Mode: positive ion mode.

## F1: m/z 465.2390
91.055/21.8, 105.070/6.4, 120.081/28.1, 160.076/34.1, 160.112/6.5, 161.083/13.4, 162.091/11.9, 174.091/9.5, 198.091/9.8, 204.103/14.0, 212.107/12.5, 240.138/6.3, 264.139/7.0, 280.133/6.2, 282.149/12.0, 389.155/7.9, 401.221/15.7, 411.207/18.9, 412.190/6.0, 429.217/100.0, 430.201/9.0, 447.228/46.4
Ion C27H33N2O5+, likely [M+H]+ of C27H32N2O5; structure open. Estimated probability 0.96. Retention 2.7 min.
Peaks: 91.055 C7H7+; 105.070 C8H9+; 120.081 C8H10N+; 160.076 C10H10NO+; 160.112 C11H14N+; 161.083 C10H11NO+•; 162.091 C10H12NO+; 174.091 C11H12NO+; 198.091 C13H12NO+; 204.103 C12H14NO2+; 212.107 C14H14NO+; 240.138 C16H18NO+; 264.139 C18H18NO+; 280.133 C18H18NO2+; 282.149 C18H20NO2+; 401.221 C26H29N2O2+ loss of CH2O2 + H2O; 411.207 C27H27N2O2+ loss of 3 H2O; 412.190 C27H26NO3+ loss of 2 H2O + NH3; 429.217 C27H29N2O3+ loss of 2 H2O; 430.201 C27H28NO4+ loss of H2O + NH3; 447.228 C27H31N2O4+ loss of H2O

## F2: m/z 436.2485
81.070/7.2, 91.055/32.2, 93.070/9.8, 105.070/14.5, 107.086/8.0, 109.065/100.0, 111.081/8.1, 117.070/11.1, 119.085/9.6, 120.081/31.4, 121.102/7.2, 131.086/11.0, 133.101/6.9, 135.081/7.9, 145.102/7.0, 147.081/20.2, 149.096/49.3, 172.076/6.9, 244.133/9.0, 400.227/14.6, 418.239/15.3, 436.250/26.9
Composition C27H34NO4+; not identified further. Estimated probability 1.00. Retention 2.7 min.
Peaks: 81.070 C6H9+; 91.055 C7H7+; 93.070 C7H9+; 105.070 C8H9+; 107.086 C8H11+; 109.065 C7H9O+; 111.081 C7H11O+; 117.070 C9H9+; 119.085 C9H11+; 120.081 C8H10N+; 121.102 C9H13+; 131.086 C10H11+; 133.101 C10H13+; 135.081 C9H11O+; 145.102 C11H13+; 147.081 C10H11O+; 149.096 C10H13O+; 172.076 C11H10NO+; 244.133 C15H18NO2+; 400.227 C27H30NO2+ loss of 2 H2O; 418.239 C27H32NO3+ loss of H2O; 436.250 precursor

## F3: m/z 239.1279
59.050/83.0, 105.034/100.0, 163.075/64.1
Ion C13H19O4+, likely [M+H]+ of C13H18O4; structure open. Estimated probability 0.98. Retention 2.7 min.
Structure candidates for C13H18O4 [M+H]+, most likely first: 2-[2-(2-methoxyethoxy)ethoxy]-1-phenylethanone, COCCOCCOCC(=O)c1ccccc1 (0.14); 1-(2-hydroxypropoxy)propan-2-yl benzoate, CC(O)COCC(C)OC(=O)c1ccccc1 (0.09); other (0.77)
Peaks: 59.050 C3H7O+; 105.034 C7H5O+; 163.075 C10H11O2+ loss of C3H8O2

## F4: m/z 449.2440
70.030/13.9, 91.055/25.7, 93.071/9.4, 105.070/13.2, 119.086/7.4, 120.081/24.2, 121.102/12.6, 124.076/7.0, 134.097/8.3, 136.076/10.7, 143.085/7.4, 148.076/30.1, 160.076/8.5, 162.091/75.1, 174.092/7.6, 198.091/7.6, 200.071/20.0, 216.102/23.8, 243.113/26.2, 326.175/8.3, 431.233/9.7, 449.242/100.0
Composition C27H33N2O4+; not identified further. Estimated probability 0.96. Retention 2.7 min.
Peaks: 70.030 C3H4NO+; 91.055 C7H7+; 93.071 C7H9+; 105.070 C8H9+; 119.086 C9H11+; 120.081 C8H10N+; 121.102 C9H13+; 124.076 C7H10NO+; 134.097 C9H12N+; 136.076 C8H10NO+; 143.085 C11H11+; 148.076 C9H10NO+; 160.076 C10H10NO+; 162.091 C10H12NO+; 174.092 C11H12NO+; 198.091 C13H12NO+; 200.071 C12H10NO2+; 216.102 C13H14NO2+; 243.113 C14H15N2O2+; 326.175 C20H24NO3+; 431.233 C27H31N2O3+ loss of H2O; 449.242 precursor

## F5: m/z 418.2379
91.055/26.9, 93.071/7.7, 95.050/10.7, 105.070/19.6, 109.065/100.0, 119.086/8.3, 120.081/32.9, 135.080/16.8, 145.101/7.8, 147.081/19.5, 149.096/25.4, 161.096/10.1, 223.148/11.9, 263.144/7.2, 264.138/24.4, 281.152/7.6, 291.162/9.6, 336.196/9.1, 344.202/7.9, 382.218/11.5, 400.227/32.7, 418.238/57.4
Composition C27H32NO3+; not identified further. Estimated probability 0.99. Retention 2.7 min.
Peaks: 91.055 C7H7+; 93.071 C7H9+; 95.050 C6H7O+; 105.070 C8H9+; 109.065 C7H9O+; 119.086 C9H11+; 120.081 C8H10N+; 135.080 C9H11O+; 145.101 C11H13+; 147.081 C10H11O+; 149.096 C10H13O+; 161.096 C11H13O+; 223.148 C17H19+; 263.144 C19H19O+; 264.138 C18H18NO+; 336.196 C22H26NO2+ loss of C5H6O; 344.202 C24H26NO+ loss of C3H6O2; 382.218 C27H28NO+ loss of 2 H2O; 400.227 C27H30NO2+ loss of H2O; 418.238 precursor

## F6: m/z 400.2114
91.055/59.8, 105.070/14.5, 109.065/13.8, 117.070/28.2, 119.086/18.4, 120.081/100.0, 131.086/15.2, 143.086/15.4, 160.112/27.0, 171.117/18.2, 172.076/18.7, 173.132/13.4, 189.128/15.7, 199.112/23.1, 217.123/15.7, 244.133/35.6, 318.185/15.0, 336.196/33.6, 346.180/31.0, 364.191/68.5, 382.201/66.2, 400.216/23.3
Composition C23H30NO5+; not identified further. Estimated probability 0.99. Retention 2.7 min.
Peaks: 91.055 C7H7+; 105.070 C8H9+; 109.065 C7H9O+; 117.070 C9H9+; 119.086 C9H11+; 120.081 C8H10N+; 131.086 C10H11+; 143.086 C11H11+; 160.112 C11H14N+; 171.117 C13H15+; 172.076 C11H10NO+; 173.132 C13H17+; 189.128 C13H17O+; 199.112 C14H15O+; 217.123 C14H17O2+; 244.133 C15H18NO2+; 318.185 C22H24NO+ loss of CH6O4; 336.196 C22H26NO2+ loss of CH2O2 + H2O; 346.180 C23H24NO2+ loss of 3 H2O; 364.191 C23H26NO3+ loss of 2 H2O; 382.201 C23H28NO4+ loss of H2O; 400.216 precursor

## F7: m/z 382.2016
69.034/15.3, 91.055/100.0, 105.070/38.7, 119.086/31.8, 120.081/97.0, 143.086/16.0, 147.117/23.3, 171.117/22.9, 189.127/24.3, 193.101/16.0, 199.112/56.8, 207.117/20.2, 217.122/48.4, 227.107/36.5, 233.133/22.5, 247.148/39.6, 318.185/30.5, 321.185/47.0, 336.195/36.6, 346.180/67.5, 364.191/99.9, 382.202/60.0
Composition C23H28NO4+; not identified further. Estimated probability 0.99. Retention 2.7 min.
Peaks: 69.034 C4H5O+; 91.055 C7H7+; 105.070 C8H9+; 119.086 C9H11+; 120.081 C8H10N+; 143.086 C11H11+; 147.117 C11H15+; 171.117 C13H15+; 189.127 C13H17O+; 193.101 C15H13+; 199.112 C14H15O+; 207.117 C16H15+; 217.122 C14H17O2+; 227.107 C15H15O2+; 233.133 C18H17+; 247.148 C19H19+; 318.185 C22H24NO+ loss of CH2O2 + H2O; 321.185 C22H25O2+ loss of CH3NO2; 336.195 C22H26NO2+ loss of CH2O2; 346.180 C23H24NO2+ loss of 2 H2O; 364.191 C23H26NO3+ loss of H2O; 382.202 precursor

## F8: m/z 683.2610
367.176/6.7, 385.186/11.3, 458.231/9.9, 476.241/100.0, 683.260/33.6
No confident match or formula. Retention 2.7 min.

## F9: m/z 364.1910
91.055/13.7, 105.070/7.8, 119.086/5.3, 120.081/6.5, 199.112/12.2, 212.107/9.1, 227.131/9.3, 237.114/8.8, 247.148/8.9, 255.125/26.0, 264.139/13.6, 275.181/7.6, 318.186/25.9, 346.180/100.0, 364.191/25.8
Composition C23H26NO3+; not identified further. Estimated probability 1.00. Retention 2.7 min.
Peaks: 91.055 C7H7+; 105.070 C8H9+; 119.086 C9H11+; 120.081 C8H10N+; 199.112 C14H15O+; 212.107 C14H14NO+; 247.148 C19H19+; 255.125 C16H17NO2+•; 264.139 C18H18NO+; 275.181 C21H23+ loss of C2H3NO3; 318.186 C22H24NO+ loss of CH2O2; 346.180 C23H24NO2+ loss of H2O; 364.191 precursor

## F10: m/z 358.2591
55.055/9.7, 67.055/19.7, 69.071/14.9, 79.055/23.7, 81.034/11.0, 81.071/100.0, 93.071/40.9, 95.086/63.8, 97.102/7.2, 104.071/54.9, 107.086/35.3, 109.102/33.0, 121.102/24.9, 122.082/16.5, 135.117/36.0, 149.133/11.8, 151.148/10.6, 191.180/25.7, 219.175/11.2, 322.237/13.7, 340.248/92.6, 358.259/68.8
Ion C19H36NO5+, likely [M+H]+ of C19H35NO5; structure open. Estimated probability 0.89. Retention 2.7 min.
Peaks: 55.055 C4H7+; 67.055 C5H7+; 69.071 C5H9+; 79.055 C6H7+; 81.034 C5H5O+; 81.071 C6H9+; 93.071 C7H9+; 95.086 C7H11+; 97.102 C7H13+; 104.071 C4H10NO2+; 107.086 C8H11+; 109.102 C8H13+; 121.102 C9H13+; 122.082 C4H12NO3+; 135.117 C10H15+; 149.133 C11H17+; 151.148 C11H19+; 191.180 C14H23+; 322.237 C19H32NO3+ loss of 2 H2O; 340.248 C19H34NO4+ loss of H2O; 358.259 precursor

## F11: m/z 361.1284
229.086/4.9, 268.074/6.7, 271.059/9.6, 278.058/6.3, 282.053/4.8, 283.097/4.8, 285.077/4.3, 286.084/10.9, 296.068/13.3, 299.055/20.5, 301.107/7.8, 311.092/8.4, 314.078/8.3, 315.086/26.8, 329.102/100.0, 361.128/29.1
Best ion formula, uncertain: C19H21O7+. Estimated probability 0.66. Retention 2.8 min.
Peaks: 229.086 C14H13O3+; 271.059 C15H11O5+ loss of C4H10O2; 283.097 C17H15O4+ loss of C2H6O3; 285.077 C16H13O5+ loss of C3H8O2; 286.084 C16H14O5+•; 296.068 C17H12O5+•; 299.055 C16H11O6+ loss of C3H10O; 301.107 C17H17O5+ loss of C2H4O2; 311.092 C18H15O5+ loss of CH6O2; 315.086 C17H15O6+ loss of C2H6O; 329.102 C18H17O6+ loss of CH4O; 361.128 precursor

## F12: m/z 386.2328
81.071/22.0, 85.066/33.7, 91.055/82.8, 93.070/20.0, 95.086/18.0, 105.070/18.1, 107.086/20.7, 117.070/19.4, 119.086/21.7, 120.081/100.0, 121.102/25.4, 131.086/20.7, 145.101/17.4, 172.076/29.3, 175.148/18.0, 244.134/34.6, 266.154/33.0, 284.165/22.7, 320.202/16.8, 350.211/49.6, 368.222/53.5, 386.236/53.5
Composition C23H32NO4+; not identified further. Estimated probability 1.00. Retention 2.8 min.
Peaks: 81.071 C6H9+; 85.066 C5H9O+; 91.055 C7H7+; 93.070 C7H9+; 95.086 C7H11+; 105.070 C8H9+; 107.086 C8H11+; 117.070 C9H9+; 119.086 C9H11+; 120.081 C8H10N+; 121.102 C9H13+; 131.086 C10H11+; 145.101 C11H13+; 172.076 C11H10NO+; 175.148 C13H19+; 244.134 C15H18NO2+; 266.154 C18H20NO+; 284.165 C18H22NO2+; 320.202 C22H26NO+ loss of CH6O3; 350.211 C23H28NO2+ loss of 2 H2O; 368.222 C23H30NO3+ loss of H2O; 386.236 precursor

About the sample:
Species: Solanum tuberosum
Instrument: Orbitrap
Material: tuber skin (periderm)
Extract: methanol with 1% acetic acid
Tags: Solanum tuberosum, Colletotrichum coccodes, plant-pathogen interaction
